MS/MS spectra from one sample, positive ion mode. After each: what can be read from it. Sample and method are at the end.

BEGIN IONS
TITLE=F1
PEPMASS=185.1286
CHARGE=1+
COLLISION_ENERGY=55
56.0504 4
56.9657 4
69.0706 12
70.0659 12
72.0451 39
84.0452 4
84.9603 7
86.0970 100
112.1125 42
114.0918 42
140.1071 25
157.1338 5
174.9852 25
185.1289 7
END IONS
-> Ion formula C9H17N2O2+; adduct and structure open. Likely class: Carboxylic acids and derivatives. (p = 0.98). tR 3.4 min.
Structure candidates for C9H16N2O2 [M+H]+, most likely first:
- 0.18 3-methyl-6-(2-methylpropyl)piperazine-2,5-dione, CC(C)CC1NC(=O)C(C)NC1=O
- 0.82 not listed
Annotated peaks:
- 56.0504: C3H6N+ loss of C6H11NO2
- 69.0706: C5H9+ loss of C4H8N2O2
- 70.0659: C4H8N+ loss of C5H9NO2
- 72.0451: C3H6NO+ loss of C6H11NO
- 84.0452: C4H6NO+ loss of C5H11NO
- 86.0970: C5H12N+ loss of C4H5NO2
- 112.1125: C7H14N+ loss of C2H3NO2
- 114.0918: C6H12NO+ loss of C3H5NO
- 140.1071: C8H14NO+ loss of CH3NO
- 157.1338: C8H17N2O+ loss of CO
- 185.1289: C9H17N2O2+ (precursor)

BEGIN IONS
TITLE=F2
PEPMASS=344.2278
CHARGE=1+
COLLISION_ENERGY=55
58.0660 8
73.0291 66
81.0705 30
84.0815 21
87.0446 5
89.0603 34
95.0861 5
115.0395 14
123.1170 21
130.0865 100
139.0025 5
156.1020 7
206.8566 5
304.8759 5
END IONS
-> Ion formula C14H34NO8+; adduct and structure open. This ion alone may not settle the call. (p = 0.92). tR 3.4 min.
Annotated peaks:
- 73.0291: C3H5O2+
- 81.0705: C6H9+
- 87.0446: C4H7O2+
- 89.0603: C4H9O2+
- 95.0861: C7H11+
- 115.0395: C5H7O3+
- 123.1170: C9H15+
- 156.1020: C8H14NO2+ loss of C6H20O6

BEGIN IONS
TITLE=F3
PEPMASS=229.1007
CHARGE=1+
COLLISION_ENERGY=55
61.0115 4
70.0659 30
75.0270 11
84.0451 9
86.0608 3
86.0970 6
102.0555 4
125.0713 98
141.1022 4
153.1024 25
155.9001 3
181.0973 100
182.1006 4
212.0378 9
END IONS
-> Ion formula probably C10H17N2O2S+. (p = 0.59). tR 3.5 min.
Structure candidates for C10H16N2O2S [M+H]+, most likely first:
- 0.21 cyclo(methionylpropyl), CSCCC1NC(=O)C2CCCN2C1=O
- 0.79 not listed
Annotated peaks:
- 70.0659: C4H8N+ loss of C6H9NO2S
- 75.0270: C3H7S+ loss of C7H10N2O2
- 84.0451: C4H6NO+ loss of C6H11NOS
- 86.0970: C5H12N+ loss of C5H5NO2S
- 125.0713: C6H9N2O+ loss of C4H8OS
- 141.1022: C7H13N2O+ loss of C3H4OS
- 153.1024: C8H13N2O+ loss of C2H4OS
- 181.0973: C9H13N2O2+ loss of CH4S

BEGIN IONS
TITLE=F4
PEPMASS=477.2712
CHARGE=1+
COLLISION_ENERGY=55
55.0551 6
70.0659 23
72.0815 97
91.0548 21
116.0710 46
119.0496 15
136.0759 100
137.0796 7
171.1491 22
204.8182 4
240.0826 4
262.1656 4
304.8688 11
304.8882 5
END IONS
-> Likely formula C24H36N4O6 ([M+H]+, ion C24H37N4O6+). (p = 0.99). tR 3.5 min.
Structure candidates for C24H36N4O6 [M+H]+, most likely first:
- 0.12 CC(C)C(N)C(=O)NC(C(=O)NC(Cc1ccc(O)cc1)C(=O)N1CCCC1C(=O)O)C(C)C (in silico)
- 0.88 not listed
Annotated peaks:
- 55.0551: C4H7+
- 70.0659: C4H8N+
- 72.0815: C4H10N+
- 91.0548: C7H7+
- 116.0710: C5H10NO2+
- 119.0496: C8H7O+
- 136.0759: C8H10NO+
- 171.1491: C9H19N2O+
- 240.0826: C18H10N+
- 262.1656: C12H24NO5+

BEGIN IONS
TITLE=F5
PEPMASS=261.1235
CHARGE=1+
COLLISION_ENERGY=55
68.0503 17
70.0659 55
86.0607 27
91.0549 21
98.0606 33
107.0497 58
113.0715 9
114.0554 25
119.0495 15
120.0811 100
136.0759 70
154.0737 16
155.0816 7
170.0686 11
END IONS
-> [M+H]+ of C14H16N2O3: cyclo(tyrosyl-prolyl), O=C1NC(Cc2ccc(O)cc2)C(=O)N2CCCC12, or an isomer much like it. Likely class: Carboxylic acids and derivatives. (p = 0.96). tR 3.5 min.
Structure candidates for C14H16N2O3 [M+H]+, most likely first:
- 0.96 cyclo(tyrosyl-prolyl), O=C1NC(Cc2ccc(O)cc2)C(=O)N2CCCC12
- 0.04 not listed
Annotated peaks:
- 68.0503: C4H6N+ loss of C10H11NO3
- 70.0659: C4H8N+ loss of C10H9NO3
- 86.0607: C4H8NO+ loss of C10H9NO2
- 91.0549: C7H7+ loss of C7H10N2O3
- 98.0606: C5H8NO+ loss of C9H9NO2
- 107.0497: C7H7O+ loss of C7H10N2O2
- 113.0715: C5H9N2O+ loss of C9H8O2
- 114.0554: C5H8NO2+ loss of C9H9NO
- 119.0495: C8H7O+ loss of C6H10N2O2
- 120.0811: C8H10N+ loss of C6H7NO3
- 136.0759: C8H10NO+ loss of C6H7NO2
- 154.0737: C7H10N2O2+•
- 155.0816: C7H11N2O2+ loss of C7H6O
- 170.0686: C7H10N2O3+•

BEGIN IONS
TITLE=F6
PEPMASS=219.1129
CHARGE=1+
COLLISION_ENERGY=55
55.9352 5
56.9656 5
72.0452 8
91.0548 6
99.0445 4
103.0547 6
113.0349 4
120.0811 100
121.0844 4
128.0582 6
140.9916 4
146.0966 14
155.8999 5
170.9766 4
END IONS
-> Likely formula C12H14N2O2 ([M+H]+, ion C12H15N2O2+). Likely class: Carboxylic acids and derivatives. (p = 0.96). tR 3.5 min.
Structure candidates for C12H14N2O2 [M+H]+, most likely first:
- 0.45 Cyclo(L-Phe-Ala), CC1NC(=O)C(Cc2ccccc2)NC1=O
- 0.55 not listed
Annotated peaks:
- 72.0452: C3H6NO+ loss of C9H9NO
- 91.0548: C7H7+ loss of C5H8N2O2
- 103.0547: C8H7+ loss of C4H8N2O2
- 113.0349: C4H5N2O2+ loss of C8H10
- 120.0811: C8H10N+ loss of C4H5NO2
- 146.0966: C10H12N+ loss of C2H3NO2

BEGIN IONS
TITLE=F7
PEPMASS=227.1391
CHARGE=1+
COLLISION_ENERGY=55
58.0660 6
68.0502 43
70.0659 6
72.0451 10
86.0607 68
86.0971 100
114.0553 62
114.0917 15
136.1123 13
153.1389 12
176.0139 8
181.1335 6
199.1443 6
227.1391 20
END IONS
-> Formula C11H18N2O3, ion [M+H]+. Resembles cyclo(L-Leu-L-4-Hyp) (CC(C)CC1NC(=O)C2CC(O)CN2C1=O) but not peak for peak; possibly an isomer. Compound class: Carboxylic acids and derivatives. tR 3.5 min.
Annotated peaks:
- 58.0660: C3H8N+ loss of C8H11NO3
- 68.0502: C4H6N+ loss of C7H13NO3
- 70.0659: C4H8N+ loss of C7H11NO3
- 72.0451: C3H6NO+ loss of C8H13NO2
- 86.0607: C4H8NO+ loss of C7H11NO2
- 86.0971: C5H12N+ loss of C6H7NO3
- 114.0553: C5H8NO2+ loss of C6H11NO
- 114.0917: C6H12NO+ loss of C5H7NO2
- 136.1123: C9H14N+ loss of C2H5NO3
- 153.1389: C9H17N2+ loss of C2H2O3
- 181.1335: C10H17N2O+ loss of CH2O2
- 199.1443: C10H19N2O2+ loss of CO
- 227.1391: C11H19N2O3+ (precursor)

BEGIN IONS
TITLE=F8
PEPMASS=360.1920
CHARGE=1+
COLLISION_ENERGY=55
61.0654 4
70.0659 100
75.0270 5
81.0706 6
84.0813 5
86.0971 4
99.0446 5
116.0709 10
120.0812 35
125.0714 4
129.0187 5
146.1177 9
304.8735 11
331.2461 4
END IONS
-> Likely formula C19H25N3O4 ([M+H]+, ion C19H26N3O4+). Likely class: Polypeptides. (p = 0.98). tR 3.5 min.
Structure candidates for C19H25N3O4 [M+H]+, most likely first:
- 0.31 Phe-Pro-Pro, NC(Cc1ccccc1)C(=O)N1CCCC1C(=O)N1CCCC1C(=O)O
- 0.69 not listed
Annotated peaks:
- 61.0654: C3H9O+
- 70.0659: C4H8N+
- 81.0706: C6H9+
- 84.0813: C5H10N+
- 99.0446: C5H7O2+
- 116.0709: C5H10NO2+
- 120.0812: C8H10N+
- 125.0714: C6H9N2O+
- 129.0187: C5H5O4+
- 146.1177: C7H16NO2+

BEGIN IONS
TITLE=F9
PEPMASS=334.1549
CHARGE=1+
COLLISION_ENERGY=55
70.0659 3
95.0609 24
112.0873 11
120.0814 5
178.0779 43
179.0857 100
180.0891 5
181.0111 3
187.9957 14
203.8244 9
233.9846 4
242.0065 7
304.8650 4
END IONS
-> Likely formula C20H19N3O2 ([M+H]+, ion C20H20N3O2+). Likely class: Fluorenes. (p = 0.95). tR 3.5 min.
Structure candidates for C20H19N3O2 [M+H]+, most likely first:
- 0.30 O=C(NCCc1cnc[nH]1)OCC1c2ccccc2-c2ccccc21
- 0.70 not listed
Annotated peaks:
- 95.0609: C5H7N2+
- 112.0873: C5H10N3+
- 120.0814: C8H10N+
- 178.0779: C14H10+•
- 179.0857: C14H11+ loss of C6H9N3O2

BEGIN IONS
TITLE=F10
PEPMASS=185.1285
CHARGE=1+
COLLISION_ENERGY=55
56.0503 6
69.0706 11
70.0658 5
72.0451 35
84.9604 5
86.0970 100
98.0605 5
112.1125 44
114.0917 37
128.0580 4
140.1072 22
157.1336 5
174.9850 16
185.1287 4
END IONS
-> Ion formula C9H17N2O2+; adduct and structure open. Likely class: Carboxylic acids and derivatives. (p = 0.98). tR 3.6 min.
Structure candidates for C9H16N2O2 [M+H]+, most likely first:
- 0.18 3-methyl-6-(2-methylpropyl)piperazine-2,5-dione, CC(C)CC1NC(=O)C(C)NC1=O
- 0.82 not listed
Annotated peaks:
- 56.0503: C3H6N+ loss of C6H11NO2
- 69.0706: C5H9+ loss of C4H8N2O2
- 70.0658: C4H8N+ loss of C5H9NO2
- 72.0451: C3H6NO+ loss of C6H11NO
- 86.0970: C5H12N+ loss of C4H5NO2
- 98.0605: C5H8NO+ loss of C4H9NO
- 112.1125: C7H14N+ loss of C2H3NO2
- 114.0917: C6H12NO+ loss of C3H5NO
- 140.1072: C8H14NO+ loss of CH3NO
- 157.1336: C8H17N2O+ loss of CO
- 185.1287: C9H17N2O2+ (precursor)

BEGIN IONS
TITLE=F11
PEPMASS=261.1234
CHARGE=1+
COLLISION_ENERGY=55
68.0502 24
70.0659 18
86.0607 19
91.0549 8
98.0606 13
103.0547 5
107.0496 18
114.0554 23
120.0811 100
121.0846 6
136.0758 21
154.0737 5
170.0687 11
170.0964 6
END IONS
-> Likely formula C14H16N2O3 ([M+H]+, ion C14H17N2O3+). Likely class: Carboxylic acids and derivatives. (p = 0.92). tR 3.7 min.
Structure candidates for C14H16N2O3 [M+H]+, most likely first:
- 0.30 cyclo(Phe-4-Hyp), O=C1C(Cc2ccccc2)N=C(O)C2CC(O)CN12
- 0.27 cyclo(tyrosyl-prolyl), O=C1NC(Cc2ccc(O)cc2)C(=O)N2CCCC12
- 0.09 cyclo(-L-Phe-D-6-Hyp), O=C1C(Cc2ccccc2)N=C(O)C2(O)CCCN12
- 0.03 O=C1NC(Cc2ccccc2)C(=O)N2CCC(O)C12
- 0.31 not listed
Annotated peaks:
- 68.0502: C4H6N+ loss of C10H11NO3
- 70.0659: C4H8N+ loss of C10H9NO3
- 86.0607: C4H8NO+ loss of C10H9NO2
- 91.0549: C7H7+ loss of C7H10N2O3
- 98.0606: C5H8NO+ loss of C9H9NO2
- 103.0547: C8H7+ loss of C6H10N2O3
- 107.0496: C7H7O+ loss of C7H10N2O2
- 114.0554: C5H8NO2+ loss of C9H9NO
- 120.0811: C8H10N+ loss of C6H7NO3
- 136.0758: C8H10NO+ loss of C6H7NO2
- 170.0687: C7H10N2O3+•
- 170.0964: C12H12N+ loss of C2H5NO3

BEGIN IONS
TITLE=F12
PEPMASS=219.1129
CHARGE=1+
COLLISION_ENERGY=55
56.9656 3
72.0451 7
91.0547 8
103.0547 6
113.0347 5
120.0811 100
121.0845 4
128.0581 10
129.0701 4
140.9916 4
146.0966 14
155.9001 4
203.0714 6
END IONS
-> Likely formula C12H14N2O2 ([M+H]+, ion C12H15N2O2+). Likely class: Carboxylic acids and derivatives. (p = 0.97). tR 3.7 min.
Structure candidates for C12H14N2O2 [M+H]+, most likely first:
- 0.45 Cyclo(L-Phe-Ala), CC1NC(=O)C(Cc2ccccc2)NC1=O
- 0.55 not listed
Annotated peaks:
- 72.0451: C3H6NO+ loss of C9H9NO
- 91.0547: C7H7+ loss of C5H8N2O2
- 103.0547: C8H7+ loss of C4H8N2O2
- 113.0347: C4H5N2O2+ loss of C8H10
- 120.0811: C8H10N+ loss of C4H5NO2
- 146.0966: C10H12N+ loss of C2H3NO2

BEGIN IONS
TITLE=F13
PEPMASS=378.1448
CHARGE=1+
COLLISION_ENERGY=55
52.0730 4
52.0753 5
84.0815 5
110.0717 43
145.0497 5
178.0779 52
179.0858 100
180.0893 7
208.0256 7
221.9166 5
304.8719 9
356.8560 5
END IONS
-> Likely formula C21H19N3O4 ([M+H]+, ion C21H20N3O4+). (p = 0.94). tR 3.7 min.
Structure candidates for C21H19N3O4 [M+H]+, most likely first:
- 0.54 O=C(NC(Cc1cnc[nH]1)C(=O)O)OCC1c2ccccc2-c2ccccc21
- 0.04 NC(Cc1cnc[nH]1)(C(=O)O)C(=O)OCC1c2ccccc2-c2ccccc21
- 0.04 O=C(NC(Cc1ccn[nH]1)C(=O)O)OCC1c2ccccc2-c2ccccc21
- 0.03 O=C(NC(Cn1cccn1)C(=O)O)OCC1c2ccccc2-c2ccccc21
- 0.35 not listed
Annotated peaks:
- 84.0815: C5H10N+
- 110.0717: C5H8N3+
- 145.0497: C6H9O4+
- 178.0779: C14H10+•
- 179.0858: C14H11+ loss of C7H9N3O4

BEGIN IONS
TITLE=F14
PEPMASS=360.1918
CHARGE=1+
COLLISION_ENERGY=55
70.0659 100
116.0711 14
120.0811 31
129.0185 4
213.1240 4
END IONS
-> Likely formula C19H25N3O4 ([M+H]+, ion C19H26N3O4+). Likely class: Polypeptides. (p = 0.98). tR 3.7 min.
Structure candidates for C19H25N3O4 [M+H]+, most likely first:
- 0.32 Phe-Pro-Pro, NC(Cc1ccccc1)C(=O)N1CCCC1C(=O)N1CCCC1C(=O)O
- 0.68 not listed
Annotated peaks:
- 70.0659: C4H8N+
- 116.0711: C5H10NO2+
- 120.0811: C8H10N+
- 129.0185: C5H5O4+

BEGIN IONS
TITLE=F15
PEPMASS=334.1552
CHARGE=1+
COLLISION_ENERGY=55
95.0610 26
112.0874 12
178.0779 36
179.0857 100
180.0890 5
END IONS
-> Likely formula C20H19N3O2 ([M+H]+, ion C20H20N3O2+). Likely class: Fluorenes. (p = 0.99). tR 3.7 min.
Structure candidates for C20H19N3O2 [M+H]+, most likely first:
- 0.30 O=C(NCCc1cnc[nH]1)OCC1c2ccccc2-c2ccccc21
- 0.70 not listed
Annotated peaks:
- 95.0610: C5H7N2+
- 112.0874: C5H10N3+
- 178.0779: C14H10+•
- 179.0857: C14H11+ loss of C6H9N3O2

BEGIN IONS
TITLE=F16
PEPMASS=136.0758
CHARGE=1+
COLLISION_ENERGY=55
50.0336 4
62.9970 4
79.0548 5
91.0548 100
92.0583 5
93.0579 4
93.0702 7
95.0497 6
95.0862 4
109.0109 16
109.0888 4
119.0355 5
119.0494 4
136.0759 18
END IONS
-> Ion formula C8H10NO+; adduct and structure open. (p = 1.00). tR 3.8 min.
Annotated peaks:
- 79.0548: C6H7+ loss of C2H3NO
- 91.0548: C7H7+ loss of CH3NO
- 93.0702: C7H9+ loss of HNCO
- 95.0497: C6H7O+ loss of C2H3N
- 119.0494: C8H7O+ loss of NH3
- 136.0759: C8H10NO+ (precursor)

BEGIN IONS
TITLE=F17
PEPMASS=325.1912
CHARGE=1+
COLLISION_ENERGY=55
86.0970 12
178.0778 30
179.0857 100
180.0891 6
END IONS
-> Ion formula C20H25N2O2+; adduct and structure open. Likely class: Fluorenes. (p = 1.00). tR 3.8 min.
Annotated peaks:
- 86.0970: C5H12N+
- 178.0778: C14H10+•
- 179.0857: C14H11+ loss of C6H14N2O2

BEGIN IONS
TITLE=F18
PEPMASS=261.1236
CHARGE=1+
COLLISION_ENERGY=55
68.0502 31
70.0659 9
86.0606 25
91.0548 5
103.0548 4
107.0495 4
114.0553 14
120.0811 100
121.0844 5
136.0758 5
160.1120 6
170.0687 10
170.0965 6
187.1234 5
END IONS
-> Likely formula C14H16N2O3 ([M+H]+, ion C14H17N2O3+). Likely class: Carboxylic acids and derivatives. (p = 0.91). tR 3.8 min.
Structure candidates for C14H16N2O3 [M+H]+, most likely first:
- 0.30 cyclo(Phe-4-Hyp), O=C1C(Cc2ccccc2)N=C(O)C2CC(O)CN12
- 0.27 cyclo(tyrosyl-prolyl), O=C1NC(Cc2ccc(O)cc2)C(=O)N2CCCC12
- 0.09 cyclo(-L-Phe-D-6-Hyp), O=C1C(Cc2ccccc2)N=C(O)C2(O)CCCN12
- 0.03 O=C1NC(Cc2ccccc2)C(=O)N2CCC(O)C12
- 0.31 not listed
Annotated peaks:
- 68.0502: C4H6N+ loss of C10H11NO3
- 70.0659: C4H8N+ loss of C10H9NO3
- 86.0606: C4H8NO+ loss of C10H9NO2
- 91.0548: C7H7+ loss of C7H10N2O3
- 114.0553: C5H8NO2+ loss of C9H9NO
- 120.0811: C8H10N+ loss of C6H7NO3
- 136.0758: C8H10NO+ loss of C6H7NO2
- 160.1120: C11H14N+ loss of C3H3NO3
- 170.0687: C7H10N2O3+•
- 170.0965: C12H12N+ loss of C2H5NO3
- 187.1234: C12H15N2+ loss of C2H2O3

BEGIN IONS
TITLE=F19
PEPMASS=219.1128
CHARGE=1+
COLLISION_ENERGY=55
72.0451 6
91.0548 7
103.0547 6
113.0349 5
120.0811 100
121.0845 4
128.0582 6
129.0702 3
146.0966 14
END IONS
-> Likely formula C12H14N2O2 ([M+H]+, ion C12H15N2O2+). Likely class: Carboxylic acids and derivatives. (p = 0.99). tR 3.9 min.
Structure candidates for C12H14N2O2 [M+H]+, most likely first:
- 0.45 Cyclo(L-Phe-Ala), CC1NC(=O)C(Cc2ccccc2)NC1=O
- 0.55 not listed
Annotated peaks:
- 72.0451: C3H6NO+ loss of C9H9NO
- 91.0548: C7H7+ loss of C5H8N2O2
- 103.0547: C8H7+ loss of C4H8N2O2
- 113.0349: C4H5N2O2+ loss of C8H10
- 120.0811: C8H10N+ loss of C4H5NO2
- 146.0966: C10H12N+ loss of C2H3NO2

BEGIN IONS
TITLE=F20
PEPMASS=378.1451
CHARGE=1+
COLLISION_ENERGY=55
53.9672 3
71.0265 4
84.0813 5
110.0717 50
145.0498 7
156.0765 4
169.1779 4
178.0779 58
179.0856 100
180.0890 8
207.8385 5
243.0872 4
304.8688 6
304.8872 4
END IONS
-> Likely formula C21H19N3O4 ([M+H]+, ion C21H20N3O4+). (p = 0.94). tR 3.9 min.
Structure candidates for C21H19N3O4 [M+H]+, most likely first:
- 0.54 O=C(NC(Cc1cnc[nH]1)C(=O)O)OCC1c2ccccc2-c2ccccc21
- 0.04 NC(Cc1cnc[nH]1)(C(=O)O)C(=O)OCC1c2ccccc2-c2ccccc21
- 0.04 O=C(NC(Cc1ccn[nH]1)C(=O)O)OCC1c2ccccc2-c2ccccc21
- 0.03 O=C(NC(Cn1cccn1)C(=O)O)OCC1c2ccccc2-c2ccccc21
- 0.35 not listed
Annotated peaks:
- 84.0813: C5H10N+
- 110.0717: C5H8N3+
- 145.0498: C6H9O4+
- 156.0765: C6H10N3O2+
- 178.0779: C14H10+•
- 179.0856: C14H11+ loss of C7H9N3O4

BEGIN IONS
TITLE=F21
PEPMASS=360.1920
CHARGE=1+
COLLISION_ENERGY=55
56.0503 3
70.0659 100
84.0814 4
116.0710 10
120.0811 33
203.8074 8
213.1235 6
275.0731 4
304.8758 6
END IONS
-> Likely formula C19H25N3O4 ([M+H]+, ion C19H26N3O4+). Likely class: Polypeptides. (p = 0.98). tR 3.9 min.
Structure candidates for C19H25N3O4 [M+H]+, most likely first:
- 0.31 Phe-Pro-Pro, NC(Cc1ccccc1)C(=O)N1CCCC1C(=O)N1CCCC1C(=O)O
- 0.69 not listed
Annotated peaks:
- 70.0659: C4H8N+
- 116.0710: C5H10NO2+
- 120.0811: C8H10N+
- 213.1235: C10H17N2O3+ loss of C9H9NO

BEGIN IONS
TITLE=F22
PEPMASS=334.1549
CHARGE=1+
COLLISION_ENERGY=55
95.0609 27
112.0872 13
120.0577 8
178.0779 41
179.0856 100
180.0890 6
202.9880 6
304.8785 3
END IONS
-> Likely formula C20H19N3O2 ([M+H]+, ion C20H20N3O2+). Likely class: Fluorenes. (p = 0.98). tR 3.9 min.
Structure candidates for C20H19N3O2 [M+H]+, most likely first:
- 0.30 O=C(NCCc1cnc[nH]1)OCC1c2ccccc2-c2ccccc21
- 0.70 not listed
Annotated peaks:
- 95.0609: C5H7N2+
- 112.0872: C5H10N3+
- 178.0779: C14H10+•
- 179.0856: C14H11+ loss of C6H9N3O2

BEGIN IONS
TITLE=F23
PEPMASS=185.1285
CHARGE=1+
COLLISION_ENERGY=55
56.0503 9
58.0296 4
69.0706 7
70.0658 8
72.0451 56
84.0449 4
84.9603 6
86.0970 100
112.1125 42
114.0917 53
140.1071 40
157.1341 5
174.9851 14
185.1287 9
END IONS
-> Ion formula C9H17N2O2+; adduct and structure open. Likely class: Carboxylic acids and derivatives. (p = 0.98). tR 3.9 min.
Structure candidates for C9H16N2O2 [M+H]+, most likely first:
- 0.18 3-methyl-6-(2-methylpropyl)piperazine-2,5-dione, CC(C)CC1NC(=O)C(C)NC1=O
- 0.82 not listed
Annotated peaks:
- 56.0503: C3H6N+ loss of C6H11NO2
- 58.0296: C2H4NO+ loss of C7H13NO
- 69.0706: C5H9+ loss of C4H8N2O2
- 70.0658: C4H8N+ loss of C5H9NO2
- 72.0451: C3H6NO+ loss of C6H11NO
- 84.0449: C4H6NO+ loss of C5H11NO
- 86.0970: C5H12N+ loss of C4H5NO2
- 112.1125: C7H14N+ loss of C2H3NO2
- 114.0917: C6H12NO+ loss of C3H5NO
- 140.1071: C8H14NO+ loss of CH3NO
- 157.1341: C8H17N2O+ loss of CO
- 185.1287: C9H17N2O2+ (precursor)

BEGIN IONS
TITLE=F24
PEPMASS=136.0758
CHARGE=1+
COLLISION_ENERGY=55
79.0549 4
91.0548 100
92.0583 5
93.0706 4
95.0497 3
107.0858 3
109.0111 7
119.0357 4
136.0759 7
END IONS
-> Ion formula C8H10NO+; adduct and structure open. (p = 1.00). tR 4.0 min.
Annotated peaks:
- 91.0548: C7H7+ loss of CH3NO
- 136.0759: C8H10NO+ (precursor)

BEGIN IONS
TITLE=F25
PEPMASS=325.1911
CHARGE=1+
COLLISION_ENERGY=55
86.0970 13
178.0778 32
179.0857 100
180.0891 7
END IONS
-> Ion formula C20H25N2O2+; adduct and structure open. Likely class: Fluorenes. (p = 1.00). tR 4.0 min.
Annotated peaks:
- 86.0970: C5H12N+
- 178.0778: C14H10+•
- 179.0857: C14H11+ loss of C6H14N2O2

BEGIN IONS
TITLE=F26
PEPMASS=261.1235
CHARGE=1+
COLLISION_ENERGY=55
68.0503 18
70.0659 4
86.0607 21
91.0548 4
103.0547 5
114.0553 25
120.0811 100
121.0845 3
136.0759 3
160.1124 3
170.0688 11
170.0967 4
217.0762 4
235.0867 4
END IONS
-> Level 3: C14H16N2O3 | [M+H]+ | cyclo(Phe-4-Hyp) or isomer | O=C1NC(Cc2ccccc2)C(=O)N2CC(O)CC12. Compound class: Organic acids and derivatives / Carboxylic acids and derivatives. tR 4.0 min.
Annotated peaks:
- 68.0503: C4H6N+ loss of C10H11NO3
- 70.0659: C4H8N+ loss of C10H9NO3
- 86.0607: C4H8NO+ loss of C10H9NO2
- 91.0548: C7H7+ loss of C7H10N2O3
- 103.0547: C8H7+ loss of C6H10N2O3
- 114.0553: C5H8NO2+ loss of C9H9NO
- 120.0811: C8H10N+ loss of C6H7NO3
- 160.1124: C11H14N+ loss of C3H3NO3

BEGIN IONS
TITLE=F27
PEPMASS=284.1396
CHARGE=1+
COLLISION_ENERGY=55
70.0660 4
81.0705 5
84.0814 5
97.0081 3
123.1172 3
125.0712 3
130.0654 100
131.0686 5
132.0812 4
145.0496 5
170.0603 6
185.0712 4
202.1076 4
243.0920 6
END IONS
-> [M+H]+ of C16H17N3O2: cyclo(L-Trp-L-Pro), O=C1NC(Cc2c[nH]c3ccccc23)C(=O)N2CCCC12, or an isomer much like it. Likely class: Carboxylic acids and derivatives. (p = 0.93). tR 4.1 min.
Structure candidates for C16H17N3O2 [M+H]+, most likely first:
- 0.93 cyclo(L-Trp-L-Pro), O=C1NC(Cc2c[nH]c3ccccc23)C(=O)N2CCCC12
- 0.07 not listed
Annotated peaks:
- 81.0705: C6H9+
- 84.0814: C5H10N+
- 130.0654: C9H8N+ loss of C7H10N2O2
- 170.0603: C11H8NO+ loss of C5H10N2O

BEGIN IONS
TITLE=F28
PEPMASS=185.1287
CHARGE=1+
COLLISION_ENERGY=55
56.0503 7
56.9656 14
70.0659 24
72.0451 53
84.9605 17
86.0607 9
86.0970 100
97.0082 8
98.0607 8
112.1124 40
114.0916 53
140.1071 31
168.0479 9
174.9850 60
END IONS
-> Ion formula C9H17N2O2+; adduct and structure open. Likely class: Carboxylic acids and derivatives. (p = 0.98). tR 4.1 min.
Structure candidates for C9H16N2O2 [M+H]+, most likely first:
- 0.18 3-methyl-6-(2-methylpropyl)piperazine-2,5-dione, CC(C)CC1NC(=O)C(C)NC1=O
- 0.82 not listed
Annotated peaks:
- 56.0503: C3H6N+ loss of C6H11NO2
- 70.0659: C4H8N+ loss of C5H9NO2
- 72.0451: C3H6NO+ loss of C6H11NO
- 86.0607: C4H8NO+ loss of C5H9NO
- 86.0970: C5H12N+ loss of C4H5NO2
- 98.0607: C5H8NO+ loss of C4H9NO
- 112.1124: C7H14N+ loss of C2H3NO2
- 114.0916: C6H12NO+ loss of C3H5NO
- 140.1071: C8H14NO+ loss of CH3NO

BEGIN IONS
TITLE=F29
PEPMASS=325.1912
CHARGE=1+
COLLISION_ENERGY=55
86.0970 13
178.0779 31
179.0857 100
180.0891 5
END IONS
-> Ion formula C20H25N2O2+; adduct and structure open. Likely class: Fluorenes. (p = 1.00). tR 4.2 min.
Annotated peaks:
- 86.0970: C5H12N+
- 178.0779: C14H10+•
- 179.0857: C14H11+ loss of C6H14N2O2

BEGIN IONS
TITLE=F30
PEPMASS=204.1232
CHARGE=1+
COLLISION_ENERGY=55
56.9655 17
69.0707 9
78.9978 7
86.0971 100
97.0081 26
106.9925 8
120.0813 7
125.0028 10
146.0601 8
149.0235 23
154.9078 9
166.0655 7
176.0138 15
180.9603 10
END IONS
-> Ion formula C9H18NO4+; adduct and structure open. Likely class: Carboxylic acids and derivatives. (p = 0.90). tR 4.2 min.
Annotated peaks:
- 69.0707: C5H9+ loss of C4H9NO4
- 86.0971: C5H12N+ loss of C4H6O4
- 120.0813: C8H10N+ loss of CH8O4

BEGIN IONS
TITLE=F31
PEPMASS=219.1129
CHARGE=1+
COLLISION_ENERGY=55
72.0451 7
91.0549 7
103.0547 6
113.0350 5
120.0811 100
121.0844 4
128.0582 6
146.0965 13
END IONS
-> Likely formula C12H14N2O2 ([M+H]+, ion C12H15N2O2+). Likely class: Carboxylic acids and derivatives. (p = 0.98). tR 4.2 min.
Structure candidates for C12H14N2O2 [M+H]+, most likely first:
- 0.45 Cyclo(L-Phe-Ala), CC1NC(=O)C(Cc2ccccc2)NC1=O
- 0.55 not listed
Annotated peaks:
- 72.0451: C3H6NO+ loss of C9H9NO
- 91.0549: C7H7+ loss of C5H8N2O2
- 103.0547: C8H7+ loss of C4H8N2O2
- 113.0350: C4H5N2O2+ loss of C8H10
- 120.0811: C8H10N+ loss of C4H5NO2
- 146.0965: C10H12N+ loss of C2H3NO2

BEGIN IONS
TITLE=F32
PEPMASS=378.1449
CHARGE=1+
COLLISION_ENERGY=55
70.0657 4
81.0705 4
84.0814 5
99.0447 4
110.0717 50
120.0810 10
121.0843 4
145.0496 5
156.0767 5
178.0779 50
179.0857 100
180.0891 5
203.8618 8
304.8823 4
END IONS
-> Likely formula C21H19N3O4 ([M+H]+, ion C21H20N3O4+). (p = 0.93). tR 4.2 min.
Structure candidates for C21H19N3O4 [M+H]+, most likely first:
- 0.54 O=C(NC(Cc1cnc[nH]1)C(=O)O)OCC1c2ccccc2-c2ccccc21
- 0.04 NC(Cc1cnc[nH]1)(C(=O)O)C(=O)OCC1c2ccccc2-c2ccccc21
- 0.04 O=C(NC(Cc1ccn[nH]1)C(=O)O)OCC1c2ccccc2-c2ccccc21
- 0.03 O=C(NC(Cn1cccn1)C(=O)O)OCC1c2ccccc2-c2ccccc21
- 0.35 not listed
Annotated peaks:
- 70.0657: C4H8N+
- 84.0814: C5H10N+
- 99.0447: C5H7O2+
- 110.0717: C5H8N3+
- 120.0810: C8H10N+
- 145.0496: C6H9O4+
- 156.0767: C6H10N3O2+
- 178.0779: C14H10+•
- 179.0857: C14H11+ loss of C7H9N3O4

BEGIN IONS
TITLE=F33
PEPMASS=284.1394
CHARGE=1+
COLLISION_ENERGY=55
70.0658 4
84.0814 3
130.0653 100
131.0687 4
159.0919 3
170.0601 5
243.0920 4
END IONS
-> [M+H]+, C16H17N3O2, O=C1NC(Cc2c[nH]c3ccccc23)C(=O)N2CCCC12, cyclo(L-Trp-L-Pro) [level 2]. (Carboxylic acids and derivatives). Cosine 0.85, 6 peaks. tR 4.2 min.
Annotated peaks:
- 130.0653: C9H8N+ indolylmethyl (quinolinium)
- 159.0919: C10H11N2+ tryptophan immonium
- 170.0601: C11H8NO+ loss of C5H10N2O

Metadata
Organism or sample type: Bacteroides thetaiotaomicron
MS platform: Thermo Q-Exactive HF
Sample metadata: time: 24 h; method: Fmoc-derivatization-LC-HRMS; material: microbial cells; strain: ATCC 29148; treatment: 13C-labelled inulin tracer
Project: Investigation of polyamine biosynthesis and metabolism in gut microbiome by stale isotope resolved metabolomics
